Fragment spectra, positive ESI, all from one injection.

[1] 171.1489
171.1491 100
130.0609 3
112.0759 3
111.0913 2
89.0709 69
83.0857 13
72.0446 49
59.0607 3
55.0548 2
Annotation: Ion C9H19N2O+, likely [M+H]+ of C9H18N2O; structure open. Retention time: 9.1 min.
Possible structures for C9H18N2O [M+H]+ (probability): 3-Cyclohexyl-1,1-dimethylurea, CN(C)C(=O)NC1CCCCC1: 0.28; other: 0.72
Annotated peaks: 59.0607 C2H7N2+; 72.0446 C3H6NO+ loss of C6H13N; 83.0857 C6H11+ loss of C3H8N2O; 89.0709 C3H9N2O+ loss of C6H10; 171.1491 precursor

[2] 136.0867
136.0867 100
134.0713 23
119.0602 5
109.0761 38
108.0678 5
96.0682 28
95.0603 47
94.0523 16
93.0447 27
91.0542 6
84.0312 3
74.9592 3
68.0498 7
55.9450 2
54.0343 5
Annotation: The ion is C7H10N3+. Retention time: 10.8 min.
Annotated peaks: 54.0343 C3H4N+ loss of C4H6N2; 68.0498 C4H6N+ loss of C3H4N2; 93.0447 C5H5N2+ loss of C2H5N; 94.0523 C5H6N2+•; 95.0603 C5H7N2+ loss of C2H3N; 109.0761 C6H9N2+ loss of HCN; 119.0602 C7H7N2+ loss of NH3; 136.0867 precursor

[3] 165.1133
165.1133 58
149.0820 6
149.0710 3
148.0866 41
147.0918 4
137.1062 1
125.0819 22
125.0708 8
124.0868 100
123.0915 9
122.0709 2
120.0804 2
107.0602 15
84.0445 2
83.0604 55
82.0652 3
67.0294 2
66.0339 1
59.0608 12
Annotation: The ion is C8H13N4+. Retention time: 9.3 min.
Annotated peaks: 59.0608 C2H7N2+; 83.0604 C4H7N2+ loss of C4H6N2; 107.0602 C6H7N2+ loss of C2H6N2; 123.0915 C7H11N2+ loss of CH2N2; 124.0868 C6H10N3+ loss of C2H3N; 125.0819 C5H9N4+ loss of C3H4; 148.0866 C8H10N3+ loss of NH3; 149.0820 C7H9N4+ loss of CH4; 165.1133 precursor

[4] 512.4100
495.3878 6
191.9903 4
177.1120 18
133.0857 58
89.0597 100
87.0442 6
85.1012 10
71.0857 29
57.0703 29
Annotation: Unknown. Retention time: 6.9 min.

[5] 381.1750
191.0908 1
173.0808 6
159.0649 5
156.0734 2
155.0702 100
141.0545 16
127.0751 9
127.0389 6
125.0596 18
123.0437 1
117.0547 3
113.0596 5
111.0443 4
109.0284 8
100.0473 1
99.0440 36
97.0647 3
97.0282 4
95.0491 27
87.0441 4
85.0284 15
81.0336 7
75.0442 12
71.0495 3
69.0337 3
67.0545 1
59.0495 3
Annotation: The ion is C16H29O10+. Retention time: 5.7 min.
Possible structures for C16H30O11 [M+H-H2O]+ (probability): COCC1OC(OC2C(COC)OC(O)C(OC)C2O)C(OC)C(O)C1O: 0.30; COCC1OC(OC2C(COC)OC(O)C(O)C2OC)C(O)C(OC)C1O: 0.12; other: 0.58
Annotated peaks: 75.0442 C3H7O2+; 81.0336 C5H5O+; 85.0284 C4H5O2+; 95.0491 C6H7O+; 97.0282 C5H5O2+; 99.0440 C5H7O2+; 109.0284 C6H5O2+; 111.0443 C6H7O2+; 113.0596 C6H9O2+; 125.0596 C7H9O2+; 127.0389 C6H7O3+; 127.0751 C7H11O2+; 141.0545 C7H9O3+; 155.0702 C8H11O3+; 159.0649 C7H11O4+; 173.0808 C8H13O4+

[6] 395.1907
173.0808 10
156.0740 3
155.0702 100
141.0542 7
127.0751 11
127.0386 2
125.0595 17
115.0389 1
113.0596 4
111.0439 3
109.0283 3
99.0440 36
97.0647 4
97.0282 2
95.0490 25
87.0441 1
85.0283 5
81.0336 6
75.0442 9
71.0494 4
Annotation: Ion C17H31O10+, likely [M+H]+ of C17H30O10; structure open. Retention time: 5.8 min.
Possible structures for C17H30O10 [M+H]+ (probability): COCC1OC(OC2C3COC(O3)C(OC)C2OC)C(OC)C(OC)C1O (in silico): 0.10; COCC1OC(OC2C3COC(O3)C(O)C2OC)C(OC)C(OC)C1OC (in silico): 0.03; COCC1OC(OC2C=C(OC)C(O)OC2CO)C(OC)C(OC)C1OC: 0.03; COCC1OC(OC2C3COC(O3)C(OC)C2OC)C(O)C(OC)C1OC (in silico): 0.03; other: 0.81
Annotated peaks: 75.0442 C3H7O2+; 81.0336 C5H5O+; 85.0283 C4H5O2+; 95.0490 C6H7O+; 99.0440 C5H7O2+; 125.0595 C7H9O2+; 127.0751 C7H11O2+; 141.0542 C7H9O3+; 155.0702 C8H11O3+; 173.0808 C8H13O4+

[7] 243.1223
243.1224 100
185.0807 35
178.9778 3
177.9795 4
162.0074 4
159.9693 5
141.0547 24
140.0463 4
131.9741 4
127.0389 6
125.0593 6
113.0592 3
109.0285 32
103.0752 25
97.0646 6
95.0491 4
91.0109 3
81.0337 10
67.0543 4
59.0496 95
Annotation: The ion is C12H19O5+. Retention time: 6.1 min.
Annotated peaks: 59.0496 C3H7O+; 81.0337 C5H5O+; 95.0491 C6H7O+; 97.0646 C6H9O+; 103.0752 C5H11O2+; 109.0285 C6H5O2+; 125.0593 C7H9O2+; 127.0389 C6H7O3+; 141.0547 C7H9O3+; 185.0807 C9H13O4+ loss of C3H6O; 243.1224 precursor

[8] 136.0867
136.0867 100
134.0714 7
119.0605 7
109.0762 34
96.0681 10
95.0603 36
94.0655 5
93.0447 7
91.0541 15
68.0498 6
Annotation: The ion is C7H10N3+. Retention time: 9.7 min.
Annotated peaks: 68.0498 C4H6N+ loss of C3H4N2; 93.0447 C5H5N2+ loss of C2H5N; 94.0655 C6H8N+ loss of CH2N2; 95.0603 C5H7N2+ loss of C2H3N; 109.0762 C6H9N2+ loss of HCN; 119.0605 C7H7N2+ loss of NH3; 136.0867 precursor

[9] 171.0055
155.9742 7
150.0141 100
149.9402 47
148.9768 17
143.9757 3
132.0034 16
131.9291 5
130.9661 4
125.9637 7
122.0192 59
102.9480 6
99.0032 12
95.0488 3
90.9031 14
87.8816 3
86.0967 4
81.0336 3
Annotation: Not annotated. Retention time: 7.0 min.

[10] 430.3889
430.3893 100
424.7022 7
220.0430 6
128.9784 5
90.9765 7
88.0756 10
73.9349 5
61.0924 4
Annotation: Unknown. Retention time: 6.7 min.

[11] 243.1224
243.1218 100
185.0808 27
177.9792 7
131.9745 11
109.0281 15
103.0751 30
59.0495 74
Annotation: The ion is C12H19O5+. Retention time: 6.6 min.
Annotated peaks: 59.0495 C3H7O+; 103.0751 C5H11O2+; 109.0281 C6H5O2+; 185.0808 C9H13O4+ loss of C3H6O; 243.1218 precursor

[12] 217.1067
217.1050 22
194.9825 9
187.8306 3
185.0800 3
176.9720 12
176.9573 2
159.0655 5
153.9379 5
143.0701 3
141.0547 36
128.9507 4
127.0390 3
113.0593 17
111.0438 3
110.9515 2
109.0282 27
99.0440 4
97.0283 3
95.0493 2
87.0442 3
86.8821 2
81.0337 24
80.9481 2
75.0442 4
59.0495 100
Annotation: The ion is C10H17O5+. Retention time: 5.9 min.
Annotated peaks: 59.0495 C3H7O+; 81.0337 C5H5O+; 99.0440 C5H7O2+; 109.0282 C6H5O2+; 113.0593 C6H9O2+; 141.0547 C7H9O3+ loss of C3H8O2; 159.0655 C7H11O4+ loss of C3H6O; 217.1050 precursor

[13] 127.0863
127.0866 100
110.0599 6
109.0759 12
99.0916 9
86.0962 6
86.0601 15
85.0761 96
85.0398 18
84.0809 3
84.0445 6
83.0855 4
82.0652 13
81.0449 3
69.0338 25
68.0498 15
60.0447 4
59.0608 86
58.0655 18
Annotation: The ion is C6H11N2O+. Retention time: 9.5 min.
Annotated peaks: 58.0655 C3H8N+ loss of C3H3NO; 59.0608 C2H7N2+ loss of C4H4O; 60.0447 C2H6NO+ loss of C4H5N; 68.0498 C4H6N+ loss of C2H5NO; 69.0338 C4H5O+ loss of C2H6N2; 82.0652 C5H8N+ loss of CH3NO; 84.0445 C4H6NO+ loss of C2H5N; 85.0398 C3H5N2O+ loss of C3H6; 85.0761 C4H9N2+ loss of C2H2O; 86.0601 C4H8NO+ loss of C2H3N; 99.0916 C5H11N2+ loss of CO; 109.0759 C6H9N2+ loss of H2O; 110.0599 C6H8NO+ loss of NH3; 127.0866 precursor

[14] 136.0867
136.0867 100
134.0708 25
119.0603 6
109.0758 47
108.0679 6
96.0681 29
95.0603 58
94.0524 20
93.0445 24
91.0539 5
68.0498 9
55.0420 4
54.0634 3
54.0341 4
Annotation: The ion is C7H10N3+. Retention time: 10.2 min.
Annotated peaks: 54.0341 C3H4N+ loss of C4H6N2; 68.0498 C4H6N+ loss of C3H4N2; 93.0445 C5H5N2+ loss of C2H5N; 94.0524 C5H6N2+•; 95.0603 C5H7N2+ loss of C2H3N; 108.0679 C6H8N2+•; 109.0758 C6H9N2+ loss of HCN; 119.0603 C7H7N2+ loss of NH3; 136.0867 precursor

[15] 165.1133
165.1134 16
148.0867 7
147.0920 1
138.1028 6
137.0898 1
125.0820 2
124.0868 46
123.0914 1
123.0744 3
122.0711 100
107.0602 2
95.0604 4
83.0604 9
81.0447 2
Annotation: The ion is C8H13N4+. Retention time: 10.4 min.
Annotated peaks: 83.0604 C4H7N2+ loss of C4H6N2; 95.0604 C5H7N2+ loss of C3H6N2; 122.0711 C6H8N3+ loss of C2H5N; 124.0868 C6H10N3+ loss of C2H3N; 138.1028 C7H12N3+ loss of HCN; 148.0867 C8H10N3+ loss of NH3; 165.1134 precursor

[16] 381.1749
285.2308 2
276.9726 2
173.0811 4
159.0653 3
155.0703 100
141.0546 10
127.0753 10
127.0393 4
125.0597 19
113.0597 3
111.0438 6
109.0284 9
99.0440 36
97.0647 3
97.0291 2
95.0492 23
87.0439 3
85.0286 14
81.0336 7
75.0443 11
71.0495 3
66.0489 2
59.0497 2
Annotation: The ion is C16H29O10+. Retention time: 6.2 min.
Possible structures for C16H30O11 [M+H-H2O]+ (probability): COCC1OC(OC2C(COC)OC(O)C(OC)C2O)C(OC)C(O)C1O: 0.30; COCC1OC(OC2C(COC)OC(O)C(O)C2OC)C(O)C(OC)C1O: 0.12; other: 0.58
Annotated peaks: 75.0443 C3H7O2+; 81.0336 C5H5O+; 85.0286 C4H5O2+; 95.0492 C6H7O+; 99.0440 C5H7O2+; 109.0284 C6H5O2+; 111.0438 C6H7O2+; 125.0597 C7H9O2+; 127.0753 C7H11O2+; 141.0546 C7H9O3+; 155.0703 C8H11O3+

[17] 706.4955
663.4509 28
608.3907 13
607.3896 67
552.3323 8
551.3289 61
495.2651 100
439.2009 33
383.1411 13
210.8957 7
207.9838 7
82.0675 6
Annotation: Not annotated. Retention time: 10.2 min.

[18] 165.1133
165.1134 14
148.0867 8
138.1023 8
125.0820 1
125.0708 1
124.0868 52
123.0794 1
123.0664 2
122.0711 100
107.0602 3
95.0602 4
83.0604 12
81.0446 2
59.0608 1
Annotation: The ion is C8H13N4+. Retention time: 9.9 min.
Annotated peaks: 83.0604 C4H7N2+ loss of C4H6N2; 95.0602 C5H7N2+ loss of C3H6N2; 122.0711 C6H8N3+ loss of C2H5N; 124.0868 C6H10N3+ loss of C2H3N; 138.1023 C7H12N3+ loss of HCN; 148.0867 C8H10N3+ loss of NH3; 165.1134 precursor

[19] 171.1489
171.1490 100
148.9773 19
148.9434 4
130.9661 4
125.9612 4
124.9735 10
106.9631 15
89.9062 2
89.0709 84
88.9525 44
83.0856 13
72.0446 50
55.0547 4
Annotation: The ion is C9H19N2O+. Retention time: 7.1 min.
Possible structures for C9H18N2O [M+H]+ (probability): 3-Cyclohexyl-1,1-dimethylurea, CN(C)C(=O)NC1CCCCC1: 0.37; other: 0.63
Annotated peaks: 55.0547 C4H7+; 72.0446 C3H6NO+ loss of C6H13N; 83.0856 C6H11+ loss of C3H8N2O; 89.0709 C3H9N2O+ loss of C6H10; 171.1490 precursor

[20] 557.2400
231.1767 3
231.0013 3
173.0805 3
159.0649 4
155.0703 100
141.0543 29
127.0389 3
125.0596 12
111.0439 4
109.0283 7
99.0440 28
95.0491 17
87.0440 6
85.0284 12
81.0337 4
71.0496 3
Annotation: The ion is C23H41O15+. Retention time: 5.9 min.
Annotated peaks: 85.0284 C4H5O2+; 87.0440 C4H7O2+; 95.0491 C6H7O+; 99.0440 C5H7O2+; 109.0283 C6H5O2+; 125.0596 C7H9O2+; 141.0543 C7H9O3+; 155.0703 C8H11O3+

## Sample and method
Source: Homo sapiens
Mass spectrometer: Q Exactive
Preparation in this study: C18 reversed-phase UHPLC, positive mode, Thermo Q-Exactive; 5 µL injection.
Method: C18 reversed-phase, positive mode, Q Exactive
Time: waking
Title: SEED - - part 1 Jan 2018
